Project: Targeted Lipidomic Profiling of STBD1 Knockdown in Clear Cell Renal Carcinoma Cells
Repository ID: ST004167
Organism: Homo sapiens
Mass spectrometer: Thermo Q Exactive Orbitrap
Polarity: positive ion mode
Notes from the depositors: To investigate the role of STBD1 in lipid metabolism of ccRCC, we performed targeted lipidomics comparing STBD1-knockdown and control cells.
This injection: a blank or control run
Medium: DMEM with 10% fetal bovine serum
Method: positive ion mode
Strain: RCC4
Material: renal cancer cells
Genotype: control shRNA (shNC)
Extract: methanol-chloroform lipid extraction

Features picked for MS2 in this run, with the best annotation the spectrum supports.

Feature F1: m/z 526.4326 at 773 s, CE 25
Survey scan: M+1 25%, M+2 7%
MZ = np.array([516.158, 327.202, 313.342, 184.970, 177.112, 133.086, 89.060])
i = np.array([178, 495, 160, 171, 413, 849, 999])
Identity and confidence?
C27H60NO8+; most likely C27H56O8 as [M+NH4]+. No structure assigned.
Candidates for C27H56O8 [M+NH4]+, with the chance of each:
- CCCCCCCCCCCCCOCCOCCOCCOCCOCCOCCOCCO: 0.19
- CCCCCCCCCCCC(C)OCCOCCOCCOCCOCCOCCOCCO (in silico): 0.10
- something else: 0.71
Peaks:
- 327.202 C14H31O8+ (loss of C13H29N)

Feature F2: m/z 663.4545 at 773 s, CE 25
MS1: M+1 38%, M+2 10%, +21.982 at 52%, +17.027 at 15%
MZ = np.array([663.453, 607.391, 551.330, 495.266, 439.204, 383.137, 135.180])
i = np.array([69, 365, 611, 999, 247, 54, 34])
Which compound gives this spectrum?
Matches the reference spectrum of Tris(2,4-di-tert-butylphenyl)phosphate. Formula C42H63O4P, ion [M+H]+, structure CC(C)(C)c1ccc(OP(=O)(Oc2ccc(C(C)(C)C)cc2C(C)(C)C)Oc2ccc(C(C)(C)C)cc2C(C)(C)C)c(C(C)(C)C)c1.
Peaks:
- 439.204 C26H32O4P+
- 551.330 C34H48O4P+ (loss of C8H16)
- 663.453 precursor

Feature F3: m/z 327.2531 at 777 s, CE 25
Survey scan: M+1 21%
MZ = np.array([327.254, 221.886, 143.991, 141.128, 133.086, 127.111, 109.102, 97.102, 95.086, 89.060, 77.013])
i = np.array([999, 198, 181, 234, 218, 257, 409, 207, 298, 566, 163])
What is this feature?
Ion formula C19H35O4+; adduct and structure open.
Peaks:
- 95.086 C7H11+
- 97.102 C7H13+
- 109.102 C8H13+
- 127.111 C8H15O+
- 141.128 C9H17O+ (loss of C10H18O3)
- 327.254 precursor

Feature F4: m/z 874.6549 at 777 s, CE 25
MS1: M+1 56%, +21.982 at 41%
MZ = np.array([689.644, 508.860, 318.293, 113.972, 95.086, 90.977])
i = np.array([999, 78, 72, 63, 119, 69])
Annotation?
Lipid: PS 42:1 (C48H92NO10P, [M+H]+).
Peaks:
- 95.086 C7H11+

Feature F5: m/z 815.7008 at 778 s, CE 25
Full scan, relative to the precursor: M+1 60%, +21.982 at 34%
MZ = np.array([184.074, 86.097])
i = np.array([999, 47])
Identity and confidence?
[M+H]+ of SM 42:1;O2, C47H95N2O6P.
Peaks:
- 86.097 C5H12N+
- 184.074 C5H15NO4P+

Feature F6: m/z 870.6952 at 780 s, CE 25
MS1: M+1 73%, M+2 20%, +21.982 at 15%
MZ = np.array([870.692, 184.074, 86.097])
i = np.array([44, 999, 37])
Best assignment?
C50H97NO8P+; most likely C50H96NO8P as [M+H]+. No structure assigned.
Peaks:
- 184.074 C5H15NO4P+
- 870.692 precursor

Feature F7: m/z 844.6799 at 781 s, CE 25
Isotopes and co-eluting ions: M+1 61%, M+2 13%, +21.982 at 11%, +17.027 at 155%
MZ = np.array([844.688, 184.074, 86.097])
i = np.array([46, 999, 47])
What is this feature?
C48H95NO8P+; most likely C48H94NO8P as [M+H]+. No structure assigned.
Peaks:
- 86.097 C5H12N+
- 184.074 C5H15NO4P+
- 844.688 precursor

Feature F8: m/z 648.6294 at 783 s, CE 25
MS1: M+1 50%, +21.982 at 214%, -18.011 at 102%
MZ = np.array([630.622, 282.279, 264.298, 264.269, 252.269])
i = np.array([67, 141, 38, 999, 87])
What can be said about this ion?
Lipid: Cer 18:1;O2/24:1 (C42H81NO3, [M+H]+).
Peaks:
- 630.622 C42H80NO2+ (loss of H2O)

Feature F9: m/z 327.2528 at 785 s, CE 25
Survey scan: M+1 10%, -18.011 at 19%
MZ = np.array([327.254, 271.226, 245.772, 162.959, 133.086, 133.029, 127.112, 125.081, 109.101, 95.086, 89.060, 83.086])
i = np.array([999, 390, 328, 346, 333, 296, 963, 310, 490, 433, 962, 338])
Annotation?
Ion formula C19H35O4+; adduct and structure open.
Peaks:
- 83.086 C6H11+
- 95.086 C7H11+
- 109.101 C8H13+
- 127.112 C8H15O+
- 327.254 precursor

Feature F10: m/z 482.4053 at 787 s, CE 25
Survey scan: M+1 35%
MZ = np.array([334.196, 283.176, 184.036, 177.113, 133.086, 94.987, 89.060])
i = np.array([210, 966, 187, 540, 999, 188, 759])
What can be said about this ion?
C25H56NO7+; most likely C25H52O7 as [M+NH4]+. No structure assigned.
Candidates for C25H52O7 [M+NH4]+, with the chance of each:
- CCCCCCCCCCCCCOCCOCCOCCOCCOCCOCCO: 0.28
- CCCCCCCCCCCC(C)OCCOCCOCCOCCOCCOCCO (in silico): 0.06
- something else: 0.66
Peaks:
- 283.176 C12H27O7+ (loss of C13H29N)

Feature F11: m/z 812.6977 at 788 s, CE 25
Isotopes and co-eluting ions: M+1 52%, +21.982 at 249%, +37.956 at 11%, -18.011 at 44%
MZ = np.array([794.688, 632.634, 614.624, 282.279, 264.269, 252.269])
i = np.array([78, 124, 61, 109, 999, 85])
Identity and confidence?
Level 3: HexCer 18:1;O2/24:0 | C48H93NO8 | [M+H]+.
Peaks:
- 614.624 C42H80NO+ (loss of C6H14O7)
- 794.688 C48H92NO7+ (loss of H2O)

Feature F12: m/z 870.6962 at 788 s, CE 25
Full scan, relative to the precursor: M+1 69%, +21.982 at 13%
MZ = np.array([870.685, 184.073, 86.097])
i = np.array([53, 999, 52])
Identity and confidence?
phosphatidylcholine; PC 42:2; C50H96NO8P; [M+H]+. Sum composition; the individual chains are not resolved.
Peaks:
- 86.097 C5H12N+
- 184.073 C5H15NO4P+

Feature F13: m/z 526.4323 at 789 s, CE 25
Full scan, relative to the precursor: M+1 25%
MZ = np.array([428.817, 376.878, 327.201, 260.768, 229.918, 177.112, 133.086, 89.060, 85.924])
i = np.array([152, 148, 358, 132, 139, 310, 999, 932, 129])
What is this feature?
C27H60NO8+; most likely C27H56O8 as [M+NH4]+. No structure assigned.
Candidates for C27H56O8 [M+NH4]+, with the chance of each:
- CCCCCCCCCCCCCOCCOCCOCCOCCOCCOCCOCCO: 0.19
- CCCCCCCCCCCC(C)OCCOCCOCCOCCOCCOCCOCCO (in silico): 0.10
- something else: 0.71

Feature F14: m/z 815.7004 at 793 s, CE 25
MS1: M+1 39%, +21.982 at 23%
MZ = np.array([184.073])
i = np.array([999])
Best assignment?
Lipid: SM 42:1;O2 (C47H95N2O6P, [M+H]+). Only the total of carbons and double bonds is known.
Peaks:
- 184.073 C5H15NO4P+

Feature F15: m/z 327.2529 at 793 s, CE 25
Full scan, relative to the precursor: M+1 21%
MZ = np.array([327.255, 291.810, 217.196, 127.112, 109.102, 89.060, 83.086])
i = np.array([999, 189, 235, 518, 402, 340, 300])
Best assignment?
Ion formula C19H35O4+; adduct and structure open.
Peaks:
- 83.086 C6H11+
- 109.102 C8H13+
- 127.112 C8H15O+
- 217.196 C16H25+ (loss of C3H10O4)
- 327.255 precursor

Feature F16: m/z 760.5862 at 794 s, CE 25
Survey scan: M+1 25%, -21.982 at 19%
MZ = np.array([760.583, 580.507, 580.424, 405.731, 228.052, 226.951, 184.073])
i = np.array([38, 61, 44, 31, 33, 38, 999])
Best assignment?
Lipid: PC 34:1 (C42H82NO8P, [M+H]+).
Peaks:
- 184.073 C5H15NO4P+
- 580.507 C32H71NO5P+ (loss of C10H12O3)
- 760.583 precursor

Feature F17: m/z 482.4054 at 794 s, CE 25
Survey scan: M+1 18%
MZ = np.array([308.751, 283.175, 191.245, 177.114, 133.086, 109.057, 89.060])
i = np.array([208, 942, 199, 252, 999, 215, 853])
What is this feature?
C25H56NO7+; most likely C25H52O7 as [M+NH4]+. No structure assigned.
Candidates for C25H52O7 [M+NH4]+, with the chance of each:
- CCCCCCCCCCCCCOCCOCCOCCOCCOCCOCCO: 0.28
- CCCCCCCCCCCC(C)OCCOCCOCCOCCOCCOCCO (in silico): 0.06
- something else: 0.66

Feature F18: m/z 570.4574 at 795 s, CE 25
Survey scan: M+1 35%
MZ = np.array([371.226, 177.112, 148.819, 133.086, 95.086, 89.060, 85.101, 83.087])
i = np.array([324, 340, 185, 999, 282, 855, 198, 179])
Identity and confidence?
C29H64NO9+; most likely C29H60O9 as [M+NH4]+. No structure assigned.
Candidates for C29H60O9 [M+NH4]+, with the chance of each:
- CCCCCCCCCCCC(C)OCCOCCOCCOCCOCCOCCOCCOCCO: 0.26
- CCCCCCCCCCCCCOCCOCCOCCOCCOCCOCCOCCOCCO: 0.14
- CCCCCCCCCCC(CC)OCCOCCOCCOCCOCCOCCOCCOCCO (in silico): 0.04
- CCCCCCC(CCCCCC)OCCOCCOCCOCCOCCOCCOCCOCCO (in silico): 0.03
- something else: 0.53
Peaks:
- 83.087 C6H11+
- 85.101 C6H13+
- 89.060 C4H9O2+
- 95.086 C7H11+
- 133.086 C6H13O3+
- 177.112 C8H17O4+

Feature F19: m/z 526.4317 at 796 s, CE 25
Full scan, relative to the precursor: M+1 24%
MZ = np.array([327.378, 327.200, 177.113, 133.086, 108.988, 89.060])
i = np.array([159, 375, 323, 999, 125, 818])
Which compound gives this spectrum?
C27H60NO8+; most likely C27H56O8 as [M+NH4]+. No structure assigned.
Candidates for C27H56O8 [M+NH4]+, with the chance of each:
- CCCCCCCCCCCCCOCCOCCOCCOCCOCCOCCOCCO: 0.19
- CCCCCCCCCCCC(C)OCCOCCOCCOCCOCCOCCOCCO (in silico): 0.10
- something else: 0.71

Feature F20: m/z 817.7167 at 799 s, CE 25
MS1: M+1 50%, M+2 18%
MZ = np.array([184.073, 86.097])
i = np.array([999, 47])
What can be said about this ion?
Lipid: SM 42:0;O2 (C47H97N2O6P, [M+H]+).
Peaks:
- 86.097 C5H12N+
- 184.073 C5H15NO4P+

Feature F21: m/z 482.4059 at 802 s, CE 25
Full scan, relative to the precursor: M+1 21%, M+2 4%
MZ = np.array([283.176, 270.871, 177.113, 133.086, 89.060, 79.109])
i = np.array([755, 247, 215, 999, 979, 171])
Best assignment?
C25H56NO7+; most likely C25H52O7 as [M+NH4]+. No structure assigned.
Candidates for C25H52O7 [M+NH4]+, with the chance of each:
- CCCCCCCCCCCCCOCCOCCOCCOCCOCCOCCO: 0.28
- CCCCCCCCCCCC(C)OCCOCCOCCOCCOCCOCCO (in silico): 0.06
- something else: 0.66
Peaks:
- 283.176 C12H27O7+ (loss of C13H29N)

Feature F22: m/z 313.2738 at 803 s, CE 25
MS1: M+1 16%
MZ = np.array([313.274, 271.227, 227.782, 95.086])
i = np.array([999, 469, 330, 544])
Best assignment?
Ion formula C19H37O3+; adduct and structure open.
Peaks:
- 95.086 C7H11+
- 271.227 C16H31O3+ (loss of C3H6)
- 313.274 precursor

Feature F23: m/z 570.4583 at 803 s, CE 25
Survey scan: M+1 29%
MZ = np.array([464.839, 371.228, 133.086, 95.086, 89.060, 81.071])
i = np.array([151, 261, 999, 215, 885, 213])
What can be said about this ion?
C29H64NO9+; most likely C29H60O9 as [M+NH4]+. No structure assigned.
Candidates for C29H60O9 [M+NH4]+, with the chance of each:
- CCCCCCCCCCCC(C)OCCOCCOCCOCCOCCOCCOCCOCCO: 0.26
- CCCCCCCCCCCCCOCCOCCOCCOCCOCCOCCOCCOCCO: 0.14
- CCCCCCCCCCC(CC)OCCOCCOCCOCCOCCOCCOCCOCCO (in silico): 0.04
- CCCCCCC(CCCCCC)OCCOCCOCCOCCOCCOCCOCCOCCO (in silico): 0.03
- something else: 0.53
Peaks:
- 81.071 C6H9+
- 89.060 C4H9O2+
- 95.086 C7H11+
- 133.086 C6H13O3+

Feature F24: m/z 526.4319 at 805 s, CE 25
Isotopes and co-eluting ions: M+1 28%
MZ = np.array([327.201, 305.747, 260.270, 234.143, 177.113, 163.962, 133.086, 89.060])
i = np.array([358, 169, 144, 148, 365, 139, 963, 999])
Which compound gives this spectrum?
C27H60NO8+; most likely C27H56O8 as [M+NH4]+. No structure assigned. Class: Organooxygen compounds.
Candidates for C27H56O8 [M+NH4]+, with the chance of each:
- CCCCCCCCCCCCCOCCOCCOCCOCCOCCOCCOCCO: 0.19
- CCCCCCCCCCCC(C)OCCOCCOCCOCCOCCOCCOCCO (in silico): 0.10
- something else: 0.71

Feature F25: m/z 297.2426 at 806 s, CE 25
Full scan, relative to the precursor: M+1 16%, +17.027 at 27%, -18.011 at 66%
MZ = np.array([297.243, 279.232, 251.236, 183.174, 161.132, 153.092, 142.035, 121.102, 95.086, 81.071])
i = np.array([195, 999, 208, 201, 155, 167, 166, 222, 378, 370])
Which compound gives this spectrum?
Ion formula C18H33O3+; adduct and structure open.
Peaks:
- 81.071 C6H9+
- 95.086 C7H11+
- 121.102 C9H13+ (loss of C9H20O3)
- 153.092 C9H13O2+ (loss of C9H20O)
- 279.232 C18H31O2+ (loss of H2O)
- 297.243 precursor

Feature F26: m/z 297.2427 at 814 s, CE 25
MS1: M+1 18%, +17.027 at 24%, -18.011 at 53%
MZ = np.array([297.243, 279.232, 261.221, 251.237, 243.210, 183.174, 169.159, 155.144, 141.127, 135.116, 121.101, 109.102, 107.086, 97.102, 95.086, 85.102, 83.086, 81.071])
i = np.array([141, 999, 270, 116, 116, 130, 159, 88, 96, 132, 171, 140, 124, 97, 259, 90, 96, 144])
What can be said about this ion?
Ion formula C18H33O3+; adduct and structure open.
Peaks:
- 81.071 C6H9+
- 83.086 C6H11+
- 85.102 C6H13+
- 95.086 C7H11+
- 97.102 C7H13+
- 107.086 C8H11+ (loss of C10H22O3)
- 109.102 C8H13+ (loss of C10H20O3)
- 121.101 C9H13+ (loss of C9H20O3)
- 155.144 C10H19O+ (loss of C8H14O2)
- 169.159 C11H21O+ (loss of C7H12O2)
- 279.232 C18H31O2+ (loss of H2O)
- 297.243 precursor

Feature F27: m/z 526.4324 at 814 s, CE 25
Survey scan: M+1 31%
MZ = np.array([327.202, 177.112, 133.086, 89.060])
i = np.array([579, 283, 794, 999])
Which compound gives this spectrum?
C27H60NO8+; most likely C27H56O8 as [M+NH4]+. No structure assigned.
Candidates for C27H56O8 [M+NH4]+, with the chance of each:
- CCCCCCCCCCCCCOCCOCCOCCOCCOCCOCCOCCO: 0.19
- CCCCCCCCCCCC(C)OCCOCCOCCOCCOCCOCCOCCO (in silico): 0.10
- something else: 0.71
Peaks:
- 327.202 C14H31O8+ (loss of C13H29N)

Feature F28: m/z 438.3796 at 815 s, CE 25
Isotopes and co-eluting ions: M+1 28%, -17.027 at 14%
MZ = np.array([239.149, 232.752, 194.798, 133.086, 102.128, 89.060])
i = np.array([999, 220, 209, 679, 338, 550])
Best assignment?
Ion formula C23H52NO6+; adduct and structure open.
Peaks:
- 239.149 C10H23O6+ (loss of C13H29N)

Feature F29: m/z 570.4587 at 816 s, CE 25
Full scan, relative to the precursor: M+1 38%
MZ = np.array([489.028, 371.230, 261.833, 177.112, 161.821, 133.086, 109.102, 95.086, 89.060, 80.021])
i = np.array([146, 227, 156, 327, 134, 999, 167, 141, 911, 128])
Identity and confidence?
C29H64NO9+; most likely C29H60O9 as [M+NH4]+. No structure assigned. Class: Organooxygen compounds.
Candidates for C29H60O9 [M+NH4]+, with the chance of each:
- CCCCCCCCCCCC(C)OCCOCCOCCOCCOCCOCCOCCOCCO: 0.26
- CCCCCCCCCCCCCOCCOCCOCCOCCOCCOCCOCCOCCO: 0.14
- CCCCCCCCCCC(CC)OCCOCCOCCOCCOCCOCCOCCOCCO (in silico): 0.04
- CCCCCCC(CCCCCC)OCCOCCOCCOCCOCCOCCOCCOCCO (in silico): 0.03
- something else: 0.53
Peaks:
- 89.060 C4H9O2+
- 95.086 C7H11+
- 109.102 C8H13+
- 133.086 C6H13O3+
- 177.112 C8H17O4+
- 371.230 C16H35O9+ (loss of C13H29N)
